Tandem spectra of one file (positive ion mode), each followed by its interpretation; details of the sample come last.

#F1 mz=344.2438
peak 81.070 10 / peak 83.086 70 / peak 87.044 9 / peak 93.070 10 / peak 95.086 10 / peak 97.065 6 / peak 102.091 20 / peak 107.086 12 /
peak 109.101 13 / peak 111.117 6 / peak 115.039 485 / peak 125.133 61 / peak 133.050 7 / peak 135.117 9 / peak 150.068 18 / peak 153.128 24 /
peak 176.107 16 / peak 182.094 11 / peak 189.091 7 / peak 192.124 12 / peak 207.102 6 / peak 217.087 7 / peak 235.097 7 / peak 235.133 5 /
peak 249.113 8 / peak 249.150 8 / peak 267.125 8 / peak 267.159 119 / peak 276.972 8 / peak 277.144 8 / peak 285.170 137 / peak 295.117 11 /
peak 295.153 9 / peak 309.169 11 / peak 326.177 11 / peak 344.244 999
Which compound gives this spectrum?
Ion formula C18H34NO5+; adduct and structure open. It comes off at 7.6 min.

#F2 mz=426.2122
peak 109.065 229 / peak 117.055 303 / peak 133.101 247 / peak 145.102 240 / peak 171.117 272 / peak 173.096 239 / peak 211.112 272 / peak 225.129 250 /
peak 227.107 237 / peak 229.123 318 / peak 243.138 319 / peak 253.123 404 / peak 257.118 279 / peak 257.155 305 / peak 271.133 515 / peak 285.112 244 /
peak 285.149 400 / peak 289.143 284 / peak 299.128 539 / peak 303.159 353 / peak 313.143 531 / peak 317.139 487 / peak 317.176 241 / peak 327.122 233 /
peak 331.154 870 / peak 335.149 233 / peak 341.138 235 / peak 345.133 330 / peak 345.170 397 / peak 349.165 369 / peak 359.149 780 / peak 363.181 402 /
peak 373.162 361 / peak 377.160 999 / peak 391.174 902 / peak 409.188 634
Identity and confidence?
Ion C21H32NO8+, likely [M+NH4]+ of C21H28O8; structure open. It comes off at 7.7 min.

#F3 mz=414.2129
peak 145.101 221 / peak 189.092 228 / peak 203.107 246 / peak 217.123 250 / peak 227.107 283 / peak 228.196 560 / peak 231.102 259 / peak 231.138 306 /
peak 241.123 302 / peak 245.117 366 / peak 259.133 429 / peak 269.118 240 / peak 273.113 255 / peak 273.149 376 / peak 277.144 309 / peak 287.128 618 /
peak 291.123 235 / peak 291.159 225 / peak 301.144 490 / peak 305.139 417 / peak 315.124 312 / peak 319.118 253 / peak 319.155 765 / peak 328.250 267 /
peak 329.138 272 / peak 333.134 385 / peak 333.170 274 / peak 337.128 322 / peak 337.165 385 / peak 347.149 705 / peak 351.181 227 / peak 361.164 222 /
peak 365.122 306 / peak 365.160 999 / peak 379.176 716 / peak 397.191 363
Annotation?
Ion formula C20H32NO8+; adduct and structure open. It comes off at 7.7 min.

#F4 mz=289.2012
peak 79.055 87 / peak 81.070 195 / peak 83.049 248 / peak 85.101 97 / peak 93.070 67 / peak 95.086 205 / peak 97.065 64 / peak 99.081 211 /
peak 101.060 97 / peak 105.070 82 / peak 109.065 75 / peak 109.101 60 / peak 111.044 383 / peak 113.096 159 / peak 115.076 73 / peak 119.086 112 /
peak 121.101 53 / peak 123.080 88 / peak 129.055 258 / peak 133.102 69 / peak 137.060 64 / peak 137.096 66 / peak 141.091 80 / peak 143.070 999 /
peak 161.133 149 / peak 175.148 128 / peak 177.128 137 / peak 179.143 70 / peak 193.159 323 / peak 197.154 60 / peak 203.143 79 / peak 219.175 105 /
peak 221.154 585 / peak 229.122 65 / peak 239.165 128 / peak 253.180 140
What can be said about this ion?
Ion C15H29O5+, likely [M+H]+ of C15H28O5; structure open. It comes off at 7.7 min.

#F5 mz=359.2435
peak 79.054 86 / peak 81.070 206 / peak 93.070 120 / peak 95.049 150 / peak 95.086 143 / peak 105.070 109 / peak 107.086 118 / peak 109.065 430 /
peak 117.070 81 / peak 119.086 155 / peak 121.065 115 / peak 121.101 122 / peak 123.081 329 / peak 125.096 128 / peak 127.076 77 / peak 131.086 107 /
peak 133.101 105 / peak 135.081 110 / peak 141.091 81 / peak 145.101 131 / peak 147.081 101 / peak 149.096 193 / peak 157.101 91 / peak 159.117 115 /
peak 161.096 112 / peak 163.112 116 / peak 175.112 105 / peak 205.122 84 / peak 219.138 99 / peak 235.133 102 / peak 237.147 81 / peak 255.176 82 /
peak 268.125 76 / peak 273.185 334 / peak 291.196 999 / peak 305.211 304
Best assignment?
Ion C19H35O6+, likely [M+H]+ of C19H34O6; structure open. Likely class: Fatty Acyls. It comes off at 7.7 min.

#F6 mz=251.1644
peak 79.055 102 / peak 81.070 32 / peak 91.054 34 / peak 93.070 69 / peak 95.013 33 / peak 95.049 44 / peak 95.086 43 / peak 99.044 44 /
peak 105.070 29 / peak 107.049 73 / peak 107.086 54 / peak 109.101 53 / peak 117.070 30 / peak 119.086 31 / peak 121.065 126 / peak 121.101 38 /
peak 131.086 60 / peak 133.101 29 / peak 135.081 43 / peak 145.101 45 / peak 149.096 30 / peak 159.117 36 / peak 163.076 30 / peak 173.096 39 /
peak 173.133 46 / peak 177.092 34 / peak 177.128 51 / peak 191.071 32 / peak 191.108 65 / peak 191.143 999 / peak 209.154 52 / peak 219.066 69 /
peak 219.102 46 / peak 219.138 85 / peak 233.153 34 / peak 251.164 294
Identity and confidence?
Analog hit: Canangalia H | COC(=O)C=C(C)CCC1C(C)(O)CCC(O)C1(C)C | [M+H-2H2O]+ | delta +1.9793 | +O -CH2. Ion formula C15H23O3+. Treat the relationship as a lead only. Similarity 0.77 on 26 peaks. It comes off at 7.8 min.

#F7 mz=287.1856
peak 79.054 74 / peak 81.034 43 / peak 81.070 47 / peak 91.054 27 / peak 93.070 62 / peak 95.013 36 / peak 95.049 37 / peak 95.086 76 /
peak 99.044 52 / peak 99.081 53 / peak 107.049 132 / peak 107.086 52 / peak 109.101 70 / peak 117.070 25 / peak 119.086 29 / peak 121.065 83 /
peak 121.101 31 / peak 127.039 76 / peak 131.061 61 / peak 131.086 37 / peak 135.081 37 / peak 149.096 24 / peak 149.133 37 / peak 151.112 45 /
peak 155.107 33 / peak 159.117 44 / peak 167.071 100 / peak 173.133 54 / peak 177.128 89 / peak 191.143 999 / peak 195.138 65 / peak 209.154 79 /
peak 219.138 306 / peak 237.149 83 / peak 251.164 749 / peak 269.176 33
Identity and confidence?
Ion formula C15H27O5+; adduct and structure open. It comes off at 7.8 min.

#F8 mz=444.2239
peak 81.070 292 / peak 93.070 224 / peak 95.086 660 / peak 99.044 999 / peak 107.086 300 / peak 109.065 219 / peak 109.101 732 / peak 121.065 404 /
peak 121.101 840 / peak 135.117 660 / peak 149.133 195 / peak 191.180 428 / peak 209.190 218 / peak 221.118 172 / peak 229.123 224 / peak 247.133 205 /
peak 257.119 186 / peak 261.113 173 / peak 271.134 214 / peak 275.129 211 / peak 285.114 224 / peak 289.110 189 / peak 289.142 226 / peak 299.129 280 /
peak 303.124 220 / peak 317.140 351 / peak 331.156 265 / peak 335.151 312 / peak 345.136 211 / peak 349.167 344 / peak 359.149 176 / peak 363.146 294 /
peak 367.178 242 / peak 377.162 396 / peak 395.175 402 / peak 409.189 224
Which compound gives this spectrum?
Assigned ions: 191.180 C14H23+, 135.117 C10H15+, 121.101 C9H13+, 109.101 C8H13+, 99.044 C5H7O2+, 95.086 C7H11+. Ion C21H34NO9+, likely [M+NH4]+ of C21H30O9; structure open. It comes off at 7.8 min.

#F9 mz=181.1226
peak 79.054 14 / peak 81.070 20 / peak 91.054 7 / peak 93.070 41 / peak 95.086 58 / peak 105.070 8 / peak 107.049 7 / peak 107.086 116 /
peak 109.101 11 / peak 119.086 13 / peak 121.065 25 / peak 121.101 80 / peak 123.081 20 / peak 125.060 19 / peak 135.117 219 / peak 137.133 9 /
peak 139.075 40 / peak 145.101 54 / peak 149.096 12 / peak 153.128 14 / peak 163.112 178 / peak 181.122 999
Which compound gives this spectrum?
Dihydroactinidiolide, C11H16O2, [M+H]+, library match (level 2). SMILES C1CCC(C)(C)C2=CC(=O)OC12C. Belongs to Organoheterocyclic compounds / Benzofurans. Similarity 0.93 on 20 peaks. It comes off at 7.8 min.

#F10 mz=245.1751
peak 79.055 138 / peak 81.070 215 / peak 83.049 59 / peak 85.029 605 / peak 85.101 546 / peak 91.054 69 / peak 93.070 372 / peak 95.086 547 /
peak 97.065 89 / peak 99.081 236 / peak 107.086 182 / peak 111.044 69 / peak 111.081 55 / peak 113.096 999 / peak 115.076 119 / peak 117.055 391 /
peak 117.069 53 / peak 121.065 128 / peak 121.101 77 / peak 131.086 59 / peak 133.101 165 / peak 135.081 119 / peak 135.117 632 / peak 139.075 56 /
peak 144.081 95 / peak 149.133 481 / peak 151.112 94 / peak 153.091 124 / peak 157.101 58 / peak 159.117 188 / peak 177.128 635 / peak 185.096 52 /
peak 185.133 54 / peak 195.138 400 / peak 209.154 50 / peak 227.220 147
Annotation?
Ion C13H25O4+, likely [M+H]+ of C13H24O4; structure open. It comes off at 7.9 min.

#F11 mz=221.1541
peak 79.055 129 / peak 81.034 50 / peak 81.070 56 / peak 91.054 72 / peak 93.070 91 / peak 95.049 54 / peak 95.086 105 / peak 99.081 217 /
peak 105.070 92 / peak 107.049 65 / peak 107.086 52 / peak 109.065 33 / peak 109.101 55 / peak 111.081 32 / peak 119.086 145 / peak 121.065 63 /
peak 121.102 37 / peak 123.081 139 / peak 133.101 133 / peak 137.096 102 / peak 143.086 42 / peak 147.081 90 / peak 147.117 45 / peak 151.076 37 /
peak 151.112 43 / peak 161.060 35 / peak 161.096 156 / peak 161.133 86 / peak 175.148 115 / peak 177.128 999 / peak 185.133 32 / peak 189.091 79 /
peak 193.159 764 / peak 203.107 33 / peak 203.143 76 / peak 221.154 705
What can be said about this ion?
Fragments: 193.159 C13H21O+, 177.128 C12H17O+, 161.096 C11H13O+, 123.081 C8H11O+, 119.086 C9H11+, 99.081 C6H11O+. Ion formula C14H21O2+; adduct and structure open. It comes off at 7.9 min.

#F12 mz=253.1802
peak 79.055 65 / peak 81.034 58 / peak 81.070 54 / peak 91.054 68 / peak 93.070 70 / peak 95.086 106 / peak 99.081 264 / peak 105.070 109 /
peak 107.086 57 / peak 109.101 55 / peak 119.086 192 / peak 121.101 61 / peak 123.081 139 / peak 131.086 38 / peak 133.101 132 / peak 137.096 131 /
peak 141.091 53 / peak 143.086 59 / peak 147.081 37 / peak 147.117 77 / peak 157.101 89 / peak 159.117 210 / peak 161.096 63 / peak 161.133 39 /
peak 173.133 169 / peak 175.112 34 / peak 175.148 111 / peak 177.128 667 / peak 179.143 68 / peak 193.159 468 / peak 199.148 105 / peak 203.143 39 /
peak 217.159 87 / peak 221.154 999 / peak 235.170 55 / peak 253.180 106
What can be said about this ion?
Ion formula C15H25O3+; adduct and structure open. It comes off at 7.9 min.

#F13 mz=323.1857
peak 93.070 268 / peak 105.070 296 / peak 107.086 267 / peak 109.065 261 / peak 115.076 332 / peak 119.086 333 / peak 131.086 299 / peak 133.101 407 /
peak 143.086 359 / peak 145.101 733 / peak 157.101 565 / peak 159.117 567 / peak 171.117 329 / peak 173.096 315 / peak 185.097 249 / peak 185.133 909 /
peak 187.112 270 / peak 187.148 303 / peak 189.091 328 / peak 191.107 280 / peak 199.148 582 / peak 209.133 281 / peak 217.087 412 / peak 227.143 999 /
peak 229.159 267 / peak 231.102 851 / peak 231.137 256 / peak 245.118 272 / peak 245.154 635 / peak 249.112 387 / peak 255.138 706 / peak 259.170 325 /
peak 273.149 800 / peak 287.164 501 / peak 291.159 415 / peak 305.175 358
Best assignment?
Assigned ions: 227.143 C16H19O+, 185.133 C14H17+. Ion formula C18H27O5+; adduct and structure open. It comes off at 8.0 min.

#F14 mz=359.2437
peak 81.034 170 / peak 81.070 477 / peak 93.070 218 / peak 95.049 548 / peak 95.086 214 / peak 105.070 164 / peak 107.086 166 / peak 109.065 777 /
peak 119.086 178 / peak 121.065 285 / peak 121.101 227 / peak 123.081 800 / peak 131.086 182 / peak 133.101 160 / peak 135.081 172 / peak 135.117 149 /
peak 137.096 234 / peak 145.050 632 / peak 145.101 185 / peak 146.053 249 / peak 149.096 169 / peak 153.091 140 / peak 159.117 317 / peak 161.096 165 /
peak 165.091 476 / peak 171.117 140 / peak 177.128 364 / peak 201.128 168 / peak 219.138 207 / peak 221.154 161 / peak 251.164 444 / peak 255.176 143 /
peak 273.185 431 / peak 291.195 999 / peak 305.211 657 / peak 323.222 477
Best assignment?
Ion C19H35O6+, likely [M+H]+ of C19H34O6; structure open. Likely class: Fatty Acyls. It comes off at 8.0 min.

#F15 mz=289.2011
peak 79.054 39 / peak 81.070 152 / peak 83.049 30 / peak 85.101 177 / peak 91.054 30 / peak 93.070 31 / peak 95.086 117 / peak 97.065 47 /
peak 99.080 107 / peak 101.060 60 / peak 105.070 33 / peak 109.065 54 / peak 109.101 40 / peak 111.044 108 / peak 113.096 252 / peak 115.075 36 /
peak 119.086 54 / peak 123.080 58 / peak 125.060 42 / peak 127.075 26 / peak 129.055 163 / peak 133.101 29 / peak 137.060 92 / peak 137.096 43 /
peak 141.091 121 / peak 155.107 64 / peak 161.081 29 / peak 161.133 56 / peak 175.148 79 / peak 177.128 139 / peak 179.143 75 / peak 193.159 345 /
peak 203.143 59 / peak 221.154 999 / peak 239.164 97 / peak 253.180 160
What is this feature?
Fragments: 221.154 C14H21O2+, 193.159 C13H21O+, 113.096 C7H13O+. Ion C15H29O5+, likely [M+H]+ of C15H28O5; structure open. It comes off at 8.0 min.

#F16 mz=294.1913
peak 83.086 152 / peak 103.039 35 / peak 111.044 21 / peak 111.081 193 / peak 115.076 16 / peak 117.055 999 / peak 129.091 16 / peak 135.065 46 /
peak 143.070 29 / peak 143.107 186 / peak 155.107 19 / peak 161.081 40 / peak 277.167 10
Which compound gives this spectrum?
Fragment formulas: 143.107 C8H15O2+, 117.055 C5H9O3+, 111.081 C7H11O+, 83.086 C6H11+. Ion C13H28NO6+, likely [M+NH4]+ of C13H24O6; structure open. It comes off at 8.0 min.

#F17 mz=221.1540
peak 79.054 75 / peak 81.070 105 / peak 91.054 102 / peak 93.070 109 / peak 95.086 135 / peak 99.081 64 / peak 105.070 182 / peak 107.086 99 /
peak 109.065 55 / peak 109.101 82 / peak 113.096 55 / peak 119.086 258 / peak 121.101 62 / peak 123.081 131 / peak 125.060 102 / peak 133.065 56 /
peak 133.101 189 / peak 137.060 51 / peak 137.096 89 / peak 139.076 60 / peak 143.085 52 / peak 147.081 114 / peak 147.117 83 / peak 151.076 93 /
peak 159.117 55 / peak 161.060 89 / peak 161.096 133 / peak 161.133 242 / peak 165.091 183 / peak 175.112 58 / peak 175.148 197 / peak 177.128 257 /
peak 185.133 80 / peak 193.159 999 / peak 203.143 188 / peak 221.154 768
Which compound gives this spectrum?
Main product ions: 193.159 C13H21O+, 119.086 C9H11+. Ion formula C14H21O2+; adduct and structure open. It comes off at 8.0 min.

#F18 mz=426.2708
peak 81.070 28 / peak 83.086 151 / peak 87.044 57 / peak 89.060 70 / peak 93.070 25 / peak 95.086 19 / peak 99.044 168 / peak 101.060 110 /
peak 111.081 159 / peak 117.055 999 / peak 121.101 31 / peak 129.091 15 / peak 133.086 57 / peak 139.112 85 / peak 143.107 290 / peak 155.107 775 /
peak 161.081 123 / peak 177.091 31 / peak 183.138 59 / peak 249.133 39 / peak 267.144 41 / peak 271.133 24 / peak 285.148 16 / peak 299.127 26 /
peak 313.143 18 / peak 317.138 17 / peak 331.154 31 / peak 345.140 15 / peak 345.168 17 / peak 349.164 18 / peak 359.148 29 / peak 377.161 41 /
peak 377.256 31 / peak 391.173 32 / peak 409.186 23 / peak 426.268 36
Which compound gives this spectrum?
Ion C19H40NO9+, likely [M+NH4]+ of C19H36O9; structure open. It comes off at 8.0 min.
Candidates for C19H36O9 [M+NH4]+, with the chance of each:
  COC(=O)CCCCCCOCCOCCOCCOCCOCC(=O)OC (in silico) 0.11
  something else 0.89

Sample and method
Source given for the study: environmental samples
Instrument: Q Exactive
Material: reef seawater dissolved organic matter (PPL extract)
Setting: coral reef, Moorea
Extract: solid-phase extraction (PPL)
Study: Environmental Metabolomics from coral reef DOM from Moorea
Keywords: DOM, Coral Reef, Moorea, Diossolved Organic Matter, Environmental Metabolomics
